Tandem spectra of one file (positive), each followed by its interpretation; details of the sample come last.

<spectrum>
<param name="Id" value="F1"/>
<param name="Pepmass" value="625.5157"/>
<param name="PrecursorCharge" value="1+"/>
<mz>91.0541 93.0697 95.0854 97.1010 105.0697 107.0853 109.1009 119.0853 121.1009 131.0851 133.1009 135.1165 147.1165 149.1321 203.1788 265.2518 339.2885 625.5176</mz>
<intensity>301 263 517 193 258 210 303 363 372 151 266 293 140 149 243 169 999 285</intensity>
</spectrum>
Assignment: Ion C41H69O4+, likely [M+H-H2O]+ of C41H70O5; structure open. Class: Glycerolipids. (p = 0.98). RT 53.3 min.
Assigned peaks: 625.5176: precursor; 339.2885: C21H39O3+; 265.2518: C18H33O+; 203.1788: C15H23+; 149.1321: C11H17+; 147.1165: C11H15+; 135.1165: C10H15+; 133.1009: C10H13+; 131.0851: C10H11+; 121.1009: C9H13+; 119.0853: C9H11+; 109.1009: C8H13+; 107.0853: C8H11+; 105.0697: C8H9+; 97.1010: C7H13+; 95.0854: C7H11+; 93.0697: C7H9+; 91.0541: C7H7+

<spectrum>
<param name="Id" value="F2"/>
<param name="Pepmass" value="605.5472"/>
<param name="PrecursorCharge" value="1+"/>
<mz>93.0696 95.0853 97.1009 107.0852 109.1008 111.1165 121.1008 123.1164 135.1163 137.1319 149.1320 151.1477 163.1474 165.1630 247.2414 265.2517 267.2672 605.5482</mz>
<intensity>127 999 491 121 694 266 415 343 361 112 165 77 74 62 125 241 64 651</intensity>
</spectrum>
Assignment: Ion C39H73O4+, likely [M+H-H2O]+ of C39H74O5; structure open. (p = 0.95). RT 53.0 min.
Assigned peaks: 605.5482: precursor; 267.2672: C18H35O+; 265.2517: C18H33O+; 247.2414: C18H31+; 165.1630: C12H21+; 163.1474: C12H19+; 151.1477: C11H19+; 149.1320: C11H17+; 137.1319: C10H17+; 135.1163: C10H15+; 123.1164: C9H15+; 121.1008: C9H13+; 111.1165: C8H15+; 109.1008: C8H13+; 107.0852: C8H11+; 97.1009: C7H13+; 95.0853: C7H11+; 93.0696: C7H9+

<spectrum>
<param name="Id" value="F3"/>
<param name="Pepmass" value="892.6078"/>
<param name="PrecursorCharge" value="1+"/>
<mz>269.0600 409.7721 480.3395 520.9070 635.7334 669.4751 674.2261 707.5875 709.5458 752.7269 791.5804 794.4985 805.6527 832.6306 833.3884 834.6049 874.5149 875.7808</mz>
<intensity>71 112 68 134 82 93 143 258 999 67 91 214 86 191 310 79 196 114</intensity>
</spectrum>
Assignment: No confident match or formula. RT 52.7 min.

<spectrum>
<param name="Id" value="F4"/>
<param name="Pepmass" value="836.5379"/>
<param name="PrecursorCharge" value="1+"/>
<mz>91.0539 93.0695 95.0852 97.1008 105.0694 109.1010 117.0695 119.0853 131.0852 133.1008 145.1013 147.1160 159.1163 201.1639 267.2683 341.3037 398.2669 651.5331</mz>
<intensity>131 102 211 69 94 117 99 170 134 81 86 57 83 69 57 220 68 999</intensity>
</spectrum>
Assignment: Fragments are those of a phosphatidylserine. Mass fits PS 40:6, C46H78NO10P, as [M+H]+. RT 50.1 min.
Assigned peaks: 341.3037: C21H41O3+; 267.2683: C18H35O+; 201.1639: C15H21+; 159.1163: C12H15+; 147.1160: C11H15+; 145.1013: C11H13+; 133.1008: C10H13+; 131.0852: C10H11+; 119.0853: C9H11+; 117.0695: C9H9+; 109.1010: C8H13+; 105.0694: C8H9+; 97.1008: C7H13+; 95.0852: C7H11+; 93.0695: C7H9+; 91.0539: C7H7+

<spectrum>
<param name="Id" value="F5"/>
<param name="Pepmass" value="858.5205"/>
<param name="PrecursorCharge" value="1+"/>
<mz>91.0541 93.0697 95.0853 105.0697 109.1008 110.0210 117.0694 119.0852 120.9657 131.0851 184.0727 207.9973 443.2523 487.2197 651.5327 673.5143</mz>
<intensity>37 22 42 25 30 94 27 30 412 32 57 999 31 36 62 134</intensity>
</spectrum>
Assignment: Ion C46H78NNaO10P+, likely [M+Na]+ of C46H78NO10P; structure open. Class: Glycerophospholipids. (p = 0.97). RT 53.7 min.
Assigned peaks: 207.9973: C3H8NNaO6P+; 110.0210: C3H5NNaO2+; 95.0853: C7H11+

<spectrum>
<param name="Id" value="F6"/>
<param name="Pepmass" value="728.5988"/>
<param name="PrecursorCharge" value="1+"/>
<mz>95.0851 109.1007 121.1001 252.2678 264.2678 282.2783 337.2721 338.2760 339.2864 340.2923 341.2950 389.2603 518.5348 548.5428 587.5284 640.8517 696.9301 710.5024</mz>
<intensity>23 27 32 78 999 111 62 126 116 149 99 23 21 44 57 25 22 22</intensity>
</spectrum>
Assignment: HexCer 18:1;O2/18:0, C42H81NO8, [M+H]+; hexosylceramide by its class-specific fragments. RT 55.4 min.
Assigned peaks: 337.2721: C21H37O3+; 282.2783: C18H36NO+; 264.2678: C18H34N+; 252.2678: C17H34N+

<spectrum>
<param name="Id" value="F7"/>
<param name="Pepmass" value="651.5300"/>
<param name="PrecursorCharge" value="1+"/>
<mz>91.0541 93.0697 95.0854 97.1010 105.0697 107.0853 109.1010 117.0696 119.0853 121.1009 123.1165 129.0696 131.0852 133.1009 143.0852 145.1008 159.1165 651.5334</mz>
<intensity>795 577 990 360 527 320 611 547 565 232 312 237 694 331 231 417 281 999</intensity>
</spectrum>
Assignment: Ion C43H71O4+, likely [M+H-H2O]+ of C43H72O5; structure open. Class: Glycerolipids. (p = 0.95). RT 55.5 min.
Assigned peaks: 651.5334: precursor; 159.1165: C12H15+; 145.1008: C11H13+; 143.0852: C11H11+; 133.1009: C10H13+; 131.0852: C10H11+; 129.0696: C10H9+; 123.1165: C9H15+; 121.1009: C9H13+; 119.0853: C9H11+; 117.0696: C9H9+; 109.1010: C8H13+; 107.0853: C8H11+; 105.0697: C8H9+; 97.1010: C7H13+; 95.0854: C7H11+; 93.0697: C7H9+; 91.0541: C7H7+

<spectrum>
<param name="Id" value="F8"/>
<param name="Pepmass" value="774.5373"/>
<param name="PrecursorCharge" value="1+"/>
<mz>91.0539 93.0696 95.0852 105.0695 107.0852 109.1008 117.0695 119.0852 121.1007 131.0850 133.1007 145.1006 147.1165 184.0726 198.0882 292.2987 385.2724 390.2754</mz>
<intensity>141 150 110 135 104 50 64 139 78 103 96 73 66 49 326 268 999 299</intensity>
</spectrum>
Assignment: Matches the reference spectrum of PE O-40:8: C45H76NO7P, ion [M+H]+. RT 54.2 min.
Assigned peaks: 390.2754: C20H41NO4P+; 385.2724: C25H37O3+; 292.2987: C20H38N+; 198.0882: C6H17NO4P+; 184.0726: C5H15NO4P+; 147.1165: C11H15+; 145.1006: C11H13+; 133.1007: C10H13+; 131.0850: C10H11+; 121.1007: C9H13+; 119.0852: C9H11+; 117.0695: C9H9+; 109.1008: C8H13+; 107.0852: C8H11+; 105.0695: C8H9+; 95.0852: C7H11+; 93.0696: C7H9+; 91.0539: C7H7+

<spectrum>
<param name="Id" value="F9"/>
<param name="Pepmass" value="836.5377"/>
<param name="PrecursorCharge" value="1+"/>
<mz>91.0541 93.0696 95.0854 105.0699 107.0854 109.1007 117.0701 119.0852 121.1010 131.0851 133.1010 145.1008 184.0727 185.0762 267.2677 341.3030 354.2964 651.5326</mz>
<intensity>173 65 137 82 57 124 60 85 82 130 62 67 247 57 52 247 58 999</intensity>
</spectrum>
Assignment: phosphatidylserine; PS 40:6; C46H78NO10P; [M+H]+. RT 52.2 min.
Assigned peaks: 341.3030: C21H41O3+; 267.2677: C18H35O+; 145.1008: C11H13+; 133.1010: C10H13+; 131.0851: C10H11+; 121.1010: C9H13+; 119.0852: C9H11+; 117.0701: C9H9+; 109.1007: C8H13+; 107.0854: C8H11+; 105.0699: C8H9+; 95.0854: C7H11+; 93.0696: C7H9+; 91.0541: C7H7+

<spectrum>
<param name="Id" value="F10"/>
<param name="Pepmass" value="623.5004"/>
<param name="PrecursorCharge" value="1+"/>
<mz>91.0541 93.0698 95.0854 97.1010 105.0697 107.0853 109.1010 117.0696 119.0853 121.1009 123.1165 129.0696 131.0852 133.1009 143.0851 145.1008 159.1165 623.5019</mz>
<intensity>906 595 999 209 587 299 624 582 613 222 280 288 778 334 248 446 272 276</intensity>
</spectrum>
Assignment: Ion C41H67O4+, likely [M+H-H2O]+ of C41H68O5; structure open. (p = 0.96). RT 51.9 min.
Assigned peaks: 623.5019: precursor; 159.1165: C12H15+; 145.1008: C11H13+; 143.0851: C11H11+; 133.1009: C10H13+; 131.0852: C10H11+; 129.0696: C10H9+; 123.1165: C9H15+; 121.1009: C9H13+; 119.0853: C9H11+; 117.0696: C9H9+; 109.1010: C8H13+; 107.0853: C8H11+; 105.0697: C8H9+; 97.1010: C7H13+; 95.0854: C7H11+; 93.0698: C7H9+; 91.0541: C7H7+

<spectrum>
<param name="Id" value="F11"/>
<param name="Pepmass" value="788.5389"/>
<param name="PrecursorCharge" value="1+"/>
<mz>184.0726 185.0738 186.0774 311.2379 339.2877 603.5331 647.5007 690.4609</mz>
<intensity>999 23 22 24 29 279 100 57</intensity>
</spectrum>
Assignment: Ion C42H79NO10P+, likely [M+H]+ of C42H78NO10P; structure open. (p = 0.95). RT 51.3 min.
Assigned peaks: 647.5007: C36H72O7P+; 603.5331: C39H71O4+; 184.0726: C5H15NO4P+

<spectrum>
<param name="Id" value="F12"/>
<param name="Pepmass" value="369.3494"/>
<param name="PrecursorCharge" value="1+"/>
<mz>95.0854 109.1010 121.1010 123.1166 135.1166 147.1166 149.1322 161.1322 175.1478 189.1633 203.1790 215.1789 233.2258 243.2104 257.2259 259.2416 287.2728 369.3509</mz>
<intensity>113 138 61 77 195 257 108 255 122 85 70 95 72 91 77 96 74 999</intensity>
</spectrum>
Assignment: Composition C27H45+; not identified further. Class: Steroids and steroid derivatives. (p = 1.00). RT 50.9 min.
Assigned peaks: 369.3509: precursor; 287.2728: C21H35+; 259.2416: C19H31+; 257.2259: C19H29+; 243.2104: C18H27+; 233.2258: C17H29+; 215.1789: C16H23+; 203.1790: C15H23+; 189.1633: C14H21+; 175.1478: C13H19+; 161.1322: C12H17+; 149.1322: C11H17+; 147.1166: C11H15+; 135.1166: C10H15+; 123.1166: C9H15+; 121.1010: C9H13+; 109.1010: C8H13+; 95.0854: C7H11+

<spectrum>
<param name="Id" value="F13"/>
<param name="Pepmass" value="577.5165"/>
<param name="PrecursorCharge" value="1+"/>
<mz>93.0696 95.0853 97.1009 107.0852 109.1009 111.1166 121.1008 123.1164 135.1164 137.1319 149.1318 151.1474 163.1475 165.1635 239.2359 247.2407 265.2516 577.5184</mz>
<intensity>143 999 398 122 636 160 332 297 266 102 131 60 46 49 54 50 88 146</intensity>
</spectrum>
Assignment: Composition C37H69O4+; not identified further. Class: Glycerolipids. (p = 1.00). RT 56.8 min.
Assigned peaks: 577.5184: precursor; 265.2516: C18H33O+; 247.2407: C18H31+; 239.2359: C16H31O+; 165.1635: C12H21+; 163.1475: C12H19+; 151.1474: C11H19+; 149.1318: C11H17+; 137.1319: C10H17+; 135.1164: C10H15+; 123.1164: C9H15+; 121.1008: C9H13+; 111.1166: C8H15+; 109.1009: C8H13+; 107.0852: C8H11+; 97.1009: C7H13+; 95.0853: C7H11+; 93.0696: C7H9+

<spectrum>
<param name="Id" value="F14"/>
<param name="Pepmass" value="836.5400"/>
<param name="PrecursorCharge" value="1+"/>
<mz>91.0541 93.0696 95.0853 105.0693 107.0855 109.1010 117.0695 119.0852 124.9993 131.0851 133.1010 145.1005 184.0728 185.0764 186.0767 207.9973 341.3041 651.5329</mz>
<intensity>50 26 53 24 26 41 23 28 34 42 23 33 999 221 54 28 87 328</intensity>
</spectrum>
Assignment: [M+H]+ of PS 40:6, C46H78NO10P (rule-based lipid annotation). Only the total of carbons and double bonds is known. RT 53.2 min.
Assigned peaks: 341.3041: C21H41O3+; 131.0851: C10H11+; 109.1010: C8H13+; 95.0853: C7H11+; 91.0541: C7H7+

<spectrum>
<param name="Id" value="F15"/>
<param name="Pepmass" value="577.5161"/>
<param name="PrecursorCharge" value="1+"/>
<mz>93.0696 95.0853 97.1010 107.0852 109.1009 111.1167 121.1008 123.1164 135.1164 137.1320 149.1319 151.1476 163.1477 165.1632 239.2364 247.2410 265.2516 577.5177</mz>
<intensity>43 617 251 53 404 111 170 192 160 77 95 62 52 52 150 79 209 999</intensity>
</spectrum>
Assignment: Composition C37H69O4+; not identified further. Class: Glycerolipids. (p = 1.00). RT 49.5 min.
Assigned peaks: 577.5177: precursor; 265.2516: C18H33O+; 247.2410: C18H31+; 239.2364: C16H31O+; 165.1632: C12H21+; 163.1477: C12H19+; 151.1476: C11H19+; 149.1319: C11H17+; 137.1320: C10H17+; 135.1164: C10H15+; 123.1164: C9H15+; 121.1008: C9H13+; 111.1167: C8H15+; 109.1009: C8H13+; 107.0852: C8H11+; 97.1010: C7H13+; 95.0853: C7H11+; 93.0696: C7H9+

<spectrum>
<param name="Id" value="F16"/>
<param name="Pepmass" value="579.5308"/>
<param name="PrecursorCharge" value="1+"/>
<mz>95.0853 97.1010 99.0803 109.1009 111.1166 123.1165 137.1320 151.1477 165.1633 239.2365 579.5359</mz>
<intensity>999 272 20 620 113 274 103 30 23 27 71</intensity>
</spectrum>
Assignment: Composition C37H71O4+; not identified further. (p = 1.00). RT 57.9 min.
Assigned peaks: 579.5359: precursor; 137.1320: C10H17+; 123.1165: C9H15+; 111.1166: C8H15+; 109.1009: C8H13+; 97.1010: C7H13+; 95.0853: C7H11+

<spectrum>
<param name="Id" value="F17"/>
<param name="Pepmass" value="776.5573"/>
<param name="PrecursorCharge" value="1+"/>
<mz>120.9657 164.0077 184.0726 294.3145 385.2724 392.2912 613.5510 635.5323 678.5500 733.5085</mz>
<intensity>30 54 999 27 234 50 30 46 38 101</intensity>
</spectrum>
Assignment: Composition C45H79NO7P+; not identified further. (p = 0.99). RT 58.0 min.
Assigned peaks: 392.2912: C20H43NO4P+; 385.2724: C25H37O3+; 184.0726: C5H15NO4P+

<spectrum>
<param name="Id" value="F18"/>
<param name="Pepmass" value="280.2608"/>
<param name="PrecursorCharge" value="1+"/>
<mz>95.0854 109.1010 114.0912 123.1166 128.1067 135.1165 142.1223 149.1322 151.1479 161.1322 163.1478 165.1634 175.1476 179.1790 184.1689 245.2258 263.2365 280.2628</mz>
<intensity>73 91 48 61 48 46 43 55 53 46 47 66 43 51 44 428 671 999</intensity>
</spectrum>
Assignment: Composition C18H34NO+; not identified further. (p = 1.00). RT 50.8 min.
Assigned peaks: 280.2628: precursor; 263.2365: C18H31O+; 245.2258: C18H29+; 184.1689: C11H22NO+; 179.1790: C13H23+; 165.1634: C12H21+; 163.1478: C12H19+; 151.1479: C11H19+; 149.1322: C11H17+; 142.1223: C8H16NO+; 135.1165: C10H15+; 128.1067: C7H14NO+; 123.1166: C9H15+; 114.0912: C6H12NO+; 109.1010: C8H13+; 95.0854: C7H11+

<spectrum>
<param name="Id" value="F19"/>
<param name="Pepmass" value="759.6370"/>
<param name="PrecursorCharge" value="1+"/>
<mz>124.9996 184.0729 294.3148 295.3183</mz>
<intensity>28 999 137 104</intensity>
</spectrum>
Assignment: Level 3: SM 38:1;O2 | C43H87N2O6P | [M+H]+. RT 57.1 min.
Assigned peaks: 294.3148: C20H40N+; 184.0729: C5H15NO4P+

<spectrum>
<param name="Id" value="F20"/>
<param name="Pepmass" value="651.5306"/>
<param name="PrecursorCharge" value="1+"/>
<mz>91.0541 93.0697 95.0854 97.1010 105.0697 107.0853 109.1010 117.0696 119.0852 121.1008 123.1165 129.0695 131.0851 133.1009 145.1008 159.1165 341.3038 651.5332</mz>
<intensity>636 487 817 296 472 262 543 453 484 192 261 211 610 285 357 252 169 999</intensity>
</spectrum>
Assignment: Composition C43H71O4+; not identified further. (p = 0.97). RT 50.1 min.
Assigned peaks: 651.5332: precursor; 341.3038: C21H41O3+; 159.1165: C12H15+; 145.1008: C11H13+; 133.1009: C10H13+; 131.0851: C10H11+; 129.0695: C10H9+; 123.1165: C9H15+; 121.1008: C9H13+; 119.0852: C9H11+; 117.0696: C9H9+; 109.1010: C8H13+; 107.0853: C8H11+; 105.0697: C8H9+; 97.1010: C7H13+; 95.0854: C7H11+; 93.0697: C7H9+; 91.0541: C7H7+

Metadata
Sample origin: Mus musculus
Mass spectrometer: LTQ Orbitrap Velos
Sample: treatment: West Nile virus E218A mutant; strain: C57BL/6J; time: 1 days; extract: MPLEx chloroform/methanol, lipid phase; method: LC-MS/MS lipidomics, positive mode, C18 150 mm; material: brain cortex
Data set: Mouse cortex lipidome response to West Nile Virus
